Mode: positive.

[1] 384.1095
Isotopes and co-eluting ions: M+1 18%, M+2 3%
m/z: 119.0336 abundance: 3 | m/z: 136.0594 abundance: 19 | m/z: 148.0588 abundance: 8 id: C5H10NO4+ | m/z: 162.0747 abundance: 35 | m/z: 188.0536 abundance: 19 | m/z: 192.0495 abundance: 16 | m/z: 234.0585 abundance: 6 | m/z: 252.0691 abundance: 100 | m/z: 253.0710 abundance: 8 | m/z: 384.1102 abundance: 17 id: precursor
Assignment: C14H17N5O8, seen as [M+H]+; assigned to S-N6-succinyladenosine, O=C(O)CC(Nc1ncnc2c1ncn2C1OC(CO)C(O)C1O)C(=O)O. Class: Purine nucleosides. Estimated probability 0.96. Retention 329 s. CE 20.
Ranked candidates for C14H17N5O8 [M+H]+: 96% S-N6-succinyladenosine, O=C(O)CC(Nc1ncnc2c1ncn2C1OC(CO)C(O)C1O)C(=O)O; 4% other

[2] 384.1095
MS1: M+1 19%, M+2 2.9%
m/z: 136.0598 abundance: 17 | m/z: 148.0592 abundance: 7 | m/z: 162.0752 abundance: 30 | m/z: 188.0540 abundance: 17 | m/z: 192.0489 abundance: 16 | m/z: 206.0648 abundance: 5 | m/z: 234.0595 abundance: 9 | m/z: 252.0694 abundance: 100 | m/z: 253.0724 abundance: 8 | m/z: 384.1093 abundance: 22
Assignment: C14H17N5O8, seen as [M+H]+; assigned to S-N6-succinyladenosine, O=C(O)CC(Nc1ncnc2c1ncn2C1OC(CO)C(O)C1O)C(=O)O. Class: Purine nucleosides. Estimated probability 0.96. Retention 330 s. CE 20.
Ranked candidates for C14H17N5O8 [M+H]+: 96% S-N6-succinyladenosine, O=C(O)CC(Nc1ncnc2c1ncn2C1OC(CO)C(O)C1O)C(=O)O; 4% other

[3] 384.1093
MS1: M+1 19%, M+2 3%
m/z: 136.0599 abundance: 15 | m/z: 148.0593 abundance: 9 | m/z: 162.0746 abundance: 30 id: C6H12NO4+ | m/z: 188.0537 abundance: 23 | m/z: 192.0488 abundance: 17 | m/z: 206.0642 abundance: 8 | m/z: 234.0589 abundance: 10 | m/z: 252.0691 abundance: 100 | m/z: 253.0717 abundance: 10 | m/z: 384.1087 abundance: 16 id: precursor
Assignment: C14H17N5O8, seen as [M+H]+; assigned to S-N6-succinyladenosine, O=C(O)CC(Nc1ncnc2c1ncn2C1OC(CO)C(O)C1O)C(=O)O. Estimated probability 0.96. Retention 331 s. CE 20.
Ranked candidates for C14H17N5O8 [M+H]+: 96% S-N6-succinyladenosine, O=C(O)CC(Nc1ncnc2c1ncn2C1OC(CO)C(O)C1O)C(=O)O; 4% other

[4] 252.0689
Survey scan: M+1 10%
m/z: 40.0171 abundance: 36 id: C2H2N+ | m/z: 43.0168 abundance: 34 id: C2H3O+ | m/z: 43.0548 abundance: 32 id: C3H7+ | m/z: 67.0529 abundance: 54 id: C5H7+ | m/z: 71.0489 abundance: 51 id: C4H7O+ | m/z: 136.0610 abundance: 76 id: C4H10NO4+ | m/z: 138.0555 abundance: 31 id: C7H8NO2+ | m/z: 160.0740 abundance: 30 | m/z: 162.0750 abundance: 100 id: C6H12NO4+ (loss of C2H2O4) | m/z: 252.0681 abundance: 67 id: precursor
Assignment: Level 4: C8H14NO8+. May be an in-source fragment of scan 1. Retention 332 s. CE 20.

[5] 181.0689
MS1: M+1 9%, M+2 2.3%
m/z: 42.0332 abundance: 98 id: C2H4N+ | m/z: 56.0483 abundance: 20 id: C3H6N+ | m/z: 67.0277 abundance: 12 id: C3H3N2+ | m/z: 68.0365 abundance: 13 | m/z: 69.0442 abundance: 20 id: C3H5N2+ | m/z: 137.0813 abundance: 11 id: C6H9N4+ (loss of CO2) | m/z: 138.0646 abundance: 94 id: C6H8N3O+ (loss of HNCO) | m/z: 139.0688 abundance: 11 | m/z: 163.0608 abundance: 14 id: C7H7N4O+ (loss of H2O) | m/z: 181.0703 abundance: 100 id: precursor
Assignment: The ion is C7H9N4O2+. Class: Imidazopyrimidines. Estimated probability 1.00. Retention 332 s. CE 20.

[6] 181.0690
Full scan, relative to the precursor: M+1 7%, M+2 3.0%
m/z: 42.0332 abundance: 58 id: C2H4N+ | m/z: 67.0281 abundance: 14 id: C3H3N2+ | m/z: 69.0438 abundance: 19 id: C3H5N2+ | m/z: 110.0704 abundance: 9 id: C5H8N3+ (loss of C2HNO2) | m/z: 122.0562 abundance: 8 | m/z: 137.0796 abundance: 11 id: C6H9N4+ (loss of CO2) | m/z: 138.0645 abundance: 83 id: C6H8N3O+ (loss of HNCO) | m/z: 139.0677 abundance: 12 | m/z: 163.0584 abundance: 23 | m/z: 181.0693 abundance: 100 id: precursor
Assignment: The ion is C7H9N4O2+. Class: Imidazopyrimidines. Estimated probability 1.00. Retention 333 s. CE 20.

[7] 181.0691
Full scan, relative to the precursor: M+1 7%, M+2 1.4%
m/z: 42.0334 abundance: 56 id: C2H4N+ | m/z: 67.0282 abundance: 15 id: C3H3N2+ | m/z: 69.0442 abundance: 10 id: C3H5N2+ | m/z: 108.0547 abundance: 13 id: C5H6N3+ (loss of C2H3NO2) | m/z: 110.0696 abundance: 12 id: C5H8N3+ (loss of C2HNO2) | m/z: 135.0653 abundance: 10 id: C6H7N4+ (loss of CH2O2) | m/z: 137.0801 abundance: 14 id: C6H9N4+ (loss of CO2) | m/z: 138.0643 abundance: 69 id: C6H8N3O+ (loss of HNCO) | m/z: 163.0587 abundance: 23 id: C7H7N4O+ (loss of H2O) | m/z: 181.0699 abundance: 100 id: precursor
Assignment: The ion is C7H9N4O2+. Class: Imidazopyrimidines. Estimated probability 1.00. Retention 334 s. CE 20.

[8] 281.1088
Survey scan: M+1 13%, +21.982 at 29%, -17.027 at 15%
m/z: 56.0590 abundance: 3 | m/z: 83.0600 abundance: 5 id: C4H7N2+ | m/z: 84.0429 abundance: 14 id: C4H6NO+ | m/z: 107.0471 abundance: 82 id: C7H7O+ | m/z: 129.0629 abundance: 13 | m/z: 130.0475 abundance: 100 id: C5H8NO3+ | m/z: 131.0499 abundance: 8 | m/z: 147.0739 abundance: 16 id: C5H11N2O3+ | m/z: 152.0679 abundance: 24 | m/z: 244.1299 abundance: 3
Assignment: Likely formula C13H16N2O5 ([M+H]+, ion C13H17N2O5+). Estimated probability 0.98. Retention 334 s. CE 20.
Ranked candidates for C13H16N2O5 [M+H]+: 21% NC(=O)CCC(NC(=O)Cc1ccc(O)cc1)C(=O)O (in silico); 8% 3-hydroxyphenylacetoylglutamine, NC(=O)CCC(NC(=O)Cc1cccc(O)c1)C(=O)O; 71% other

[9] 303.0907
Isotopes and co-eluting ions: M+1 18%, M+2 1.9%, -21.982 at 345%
m/z: 43.0176 abundance: 34 id: C2H3O+ | m/z: 44.0489 abundance: 48 id: C2H6N+ | m/z: 60.0802 abundance: 92 id: C3H10N+ | m/z: 71.0484 abundance: 37 id: C4H7O+ | m/z: 85.0271 abundance: 59 | m/z: 141.0525 abundance: 25 | m/z: 169.0563 abundance: 48 id: C5H10N2NaO3+ | m/z: 197.0782 abundance: 41 | m/z: 243.0836 abundance: 43 | m/z: 303.0910 abundance: 100 id: precursor
Assignment: Likely formula C13H16N2O5 ([M+Na]+, ion C13H16N2NaO5+). Class: Carboxylic acids and derivatives. Another ion of the same compound would help confirm this. Estimated probability 0.92. Retention 335 s. CE 20.

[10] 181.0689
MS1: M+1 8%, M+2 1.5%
m/z: 42.0334 abundance: 50 id: C2H4N+ | m/z: 67.0279 abundance: 22 id: C3H3N2+ | m/z: 69.0434 abundance: 18 id: C3H5N2+ | m/z: 108.0540 abundance: 13 id: C5H6N3+ (loss of C2H3NO2) | m/z: 110.0692 abundance: 8 id: C5H8N3+ (loss of C2HNO2) | m/z: 135.0638 abundance: 13 | m/z: 137.0803 abundance: 10 id: C6H9N4+ (loss of CO2) | m/z: 138.0646 abundance: 73 id: C6H8N3O+ (loss of HNCO) | m/z: 163.0595 abundance: 17 id: C7H7N4O+ (loss of H2O) | m/z: 181.0700 abundance: 100 id: precursor
Assignment: The ion is C7H9N4O2+. Class: Imidazopyrimidines. Estimated probability 1.00. Retention 336 s. CE 20.

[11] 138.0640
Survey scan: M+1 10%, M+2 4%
m/z: 40.0161 abundance: 3 | m/z: 42.0334 abundance: 100 id: C2H4N+ (loss of C4H4N2O) | m/z: 53.0132 abundance: 10 id: C2HN2+ (loss of C4H7NO) | m/z: 56.0482 abundance: 16 id: C3H6N+ (loss of C3H2N2O) | m/z: 66.0575 abundance: 2 | m/z: 69.0435 abundance: 10 id: C3H5N2+ (loss of C3H3NO) | m/z: 83.0595 abundance: 6 id: C4H7N2+ (loss of C2HNO) | m/z: 92.0553 abundance: 2 | m/z: 108.0636 abundance: 3 | m/z: 110.0678 abundance: 4
Assignment: The ion is C6H8N3O+. May be an in-source fragment. Estimated probability 1.00. Retention 337 s. CE 20.

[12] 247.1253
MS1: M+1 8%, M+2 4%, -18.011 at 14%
m/z: 41.0383 abundance: 20 id: C3H5+ | m/z: 43.0174 abundance: 54 id: C2H3O+ | m/z: 44.0487 abundance: 100 id: C2H6N+ | m/z: 46.0277 abundance: 16 id: CH4NO+ | m/z: 70.0281 abundance: 28 id: C3H4NO+ | m/z: 74.0225 abundance: 41 id: C2H4NO2+ | m/z: 86.0953 abundance: 62 id: C5H12N+ | m/z: 132.0986 abundance: 31 | m/z: 166.0830 abundance: 17 | m/z: 201.1186 abundance: 20
Assignment: Likely formula C10H18N2O5 ([M+H]+, ion C10H19N2O5+). Estimated probability 0.96. Retention 337 s. CE 20.
Ranked candidates for C10H18N2O5 [M+H]+: 35% beta-Aspartylleucine, CC(C)CC(NC(=O)CC(N)C(=O)O)C(=O)O; 65% other

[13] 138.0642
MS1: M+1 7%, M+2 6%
m/z: 41.0252 abundance: 5 | m/z: 42.0330 abundance: 100 id: C2H4N+ (loss of C4H4N2O) | m/z: 43.0369 abundance: 2 | m/z: 45.0332 abundance: 3 | m/z: 53.0129 abundance: 7 id: C2HN2+ (loss of C4H7NO) | m/z: 54.0324 abundance: 5 id: C3H4N+ (loss of C3H4N2O) | m/z: 56.0489 abundance: 10 id: C3H6N+ (loss of C3H2N2O) | m/z: 68.0497 abundance: 3 | m/z: 69.0436 abundance: 14 id: C3H5N2+ (loss of C3H3NO) | m/z: 110.0693 abundance: 4
Assignment: The ion is C6H8N3O+. May be an in-source fragment. Estimated probability 1.00. Retention 337 s. CE 20.

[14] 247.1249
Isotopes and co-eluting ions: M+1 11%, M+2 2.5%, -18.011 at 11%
m/z: 41.0381 abundance: 21 id: C3H5+ | m/z: 43.0173 abundance: 58 id: C2H3O+ | m/z: 44.0489 abundance: 79 id: C2H6N+ | m/z: 46.0276 abundance: 36 id: CH4NO+ | m/z: 70.0276 abundance: 99 id: C3H4NO+ | m/z: 74.0221 abundance: 31 id: C2H4NO2+ | m/z: 86.0951 abundance: 100 id: C5H12N+ | m/z: 132.0999 abundance: 46 id: C6H14NO2+ | m/z: 139.0934 abundance: 11 | m/z: 201.1200 abundance: 19 id: C9H17N2O3+ (loss of CH2O2)
Assignment: Likely formula C10H18N2O5 ([M+H]+, ion C10H19N2O5+). Estimated probability 0.97. Retention 337 s. CE 20.
Ranked candidates for C10H18N2O5 [M+H]+: 35% beta-Aspartylleucine, CC(C)CC(NC(=O)CC(N)C(=O)O)C(=O)O; 65% other

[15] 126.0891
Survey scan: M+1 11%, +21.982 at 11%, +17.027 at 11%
m/z: 41.0381 abundance: 100 id: C3H5+ (loss of C4H7NO) | m/z: 42.0326 abundance: 22 id: C2H4N+ (loss of C5H8O) | m/z: 43.0536 abundance: 26 id: C3H7+ (loss of C4H5NO) | m/z: 51.0214 abundance: 21 id: C4H3+ (loss of C3H9NO) | m/z: 55.0540 abundance: 22 id: C4H7+ (loss of C3H5NO) | m/z: 68.0499 abundance: 27 id: C4H6N+ (loss of C3H6O) | m/z: 69.0333 abundance: 59 id: C4H5O+ (loss of C3H7N) | m/z: 70.0648 abundance: 63 id: C4H8N+ (loss of C3H4O) | m/z: 98.0593 abundance: 60 id: C5H8NO+ (loss of C2H4) | m/z: 126.0913 abundance: 55 id: precursor
Assignment: The ion is C7H12NO+. May be an in-source fragment. Estimated probability 0.97. Retention 339 s. CE 20.

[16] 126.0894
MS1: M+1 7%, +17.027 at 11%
m/z: 41.0377 abundance: 59 id: C3H5+ (loss of C4H7NO) | m/z: 41.0452 abundance: 8 | m/z: 42.0416 abundance: 15 | m/z: 43.0528 abundance: 8 id: C3H7+ (loss of C4H5NO) | m/z: 52.0047 abundance: 8 | m/z: 53.0012 abundance: 17 id: C3HO+ (loss of C4H11N) | m/z: 69.0329 abundance: 45 id: C4H5O+ (loss of C3H7N) | m/z: 70.0643 abundance: 100 id: C4H8N+ (loss of C3H4O) | m/z: 98.0582 abundance: 74 id: C5H8NO+ (loss of C2H4) | m/z: 126.0907 abundance: 35 id: precursor
Assignment: The ion is C7H12NO+. May be an in-source fragment. Estimated probability 0.97. Retention 339 s. CE 20.

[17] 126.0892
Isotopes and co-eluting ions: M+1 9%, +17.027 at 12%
m/z: 41.0385 abundance: 36 id: C3H5+ (loss of C4H7NO) | m/z: 41.0481 abundance: 7 | m/z: 42.0333 abundance: 35 id: C2H4N+ (loss of C5H8O) | m/z: 42.0400 abundance: 10 | m/z: 43.0544 abundance: 15 id: C3H7+ (loss of C4H5NO) | m/z: 69.0325 abundance: 44 id: C4H5O+ (loss of C3H7N) | m/z: 70.0644 abundance: 100 id: C4H8N+ (loss of C3H4O) | m/z: 97.0741 abundance: 10 | m/z: 98.0579 abundance: 34 id: C5H8NO+ (loss of C2H4) | m/z: 126.0892 abundance: 28 id: precursor
Assignment: The ion is C7H12NO+. May be an in-source fragment. Estimated probability 0.97. Retention 340 s. CE 20.

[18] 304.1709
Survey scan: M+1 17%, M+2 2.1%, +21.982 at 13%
m/z: 41.0379 abundance: 11 id: C3H5+ | m/z: 43.0172 abundance: 100 id: C2H3O+ | m/z: 45.0329 abundance: 14 id: C2H5O+ | m/z: 57.0329 abundance: 29 id: C3H5O+ | m/z: 60.0802 abundance: 15 id: C3H10N+ | m/z: 85.0271 abundance: 20 id: C4H5O2+ | m/z: 125.0587 abundance: 14 id: C7H9O2+ | m/z: 129.0532 abundance: 64 id: C6H9O3+ | m/z: 141.0158 abundance: 20 id: C6H5O4+ | m/z: 304.1719 abundance: 12 id: precursor
Assignment: The ion is C14H26NO6+. Class: Fatty Acyls. Estimated probability 0.99. Retention 340 s. CE 20.

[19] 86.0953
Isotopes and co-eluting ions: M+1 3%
m/z: 41.0380 abundance: 49 id: C3H5+ (loss of C2H7N) | m/z: 44.0490 abundance: 100 id: C2H6N+ (loss of C3H6) | m/z: 54.0093 abundance: 37 | m/z: 59.9892 abundance: 9 | m/z: 69.0677 abundance: 68 id: C5H9+ (loss of NH3) | m/z: 72.9117 abundance: 9
Assignment: The ion is C5H12N+. May be an in-source fragment. Estimated probability 0.92. Retention 341 s. CE 20.

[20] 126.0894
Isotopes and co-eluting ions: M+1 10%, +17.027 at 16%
m/z: 41.0382 abundance: 55 id: C3H5+ (loss of C4H7NO) | m/z: 42.0329 abundance: 11 id: C2H4N+ (loss of C5H8O) | m/z: 43.0552 abundance: 6 id: C3H7+ (loss of C4H5NO) | m/z: 58.0644 abundance: 7 id: C3H8N+ (loss of C4H4O) | m/z: 68.0482 abundance: 14 id: C4H6N+ (loss of C3H6O) | m/z: 69.0327 abundance: 36 id: C4H5O+ (loss of C3H7N) | m/z: 70.0645 abundance: 100 id: C4H8N+ (loss of C3H4O) | m/z: 98.0589 abundance: 30 id: C5H8NO+ (loss of C2H4) | m/z: 99.0619 abundance: 4 | m/z: 126.0898 abundance: 31 id: precursor
Assignment: The ion is C7H12NO+. May be an in-source fragment. Estimated probability 0.97. Retention 341 s. CE 20.

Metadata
Source: Homo sapiens
Instrument: Bruker TIMS tof MS
Preparation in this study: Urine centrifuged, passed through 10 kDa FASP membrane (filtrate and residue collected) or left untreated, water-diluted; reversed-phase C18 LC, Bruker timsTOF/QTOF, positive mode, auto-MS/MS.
Sample metadata: material: urine; extract: FASP filtrate; factor: Metabolite peak Area; sample source: Urine; chromatography: Reversed phase; Bruker Intensity Solo 1.8 C18-2 (2.1 × 100 mm 1.8 μm 90 Å)
Study: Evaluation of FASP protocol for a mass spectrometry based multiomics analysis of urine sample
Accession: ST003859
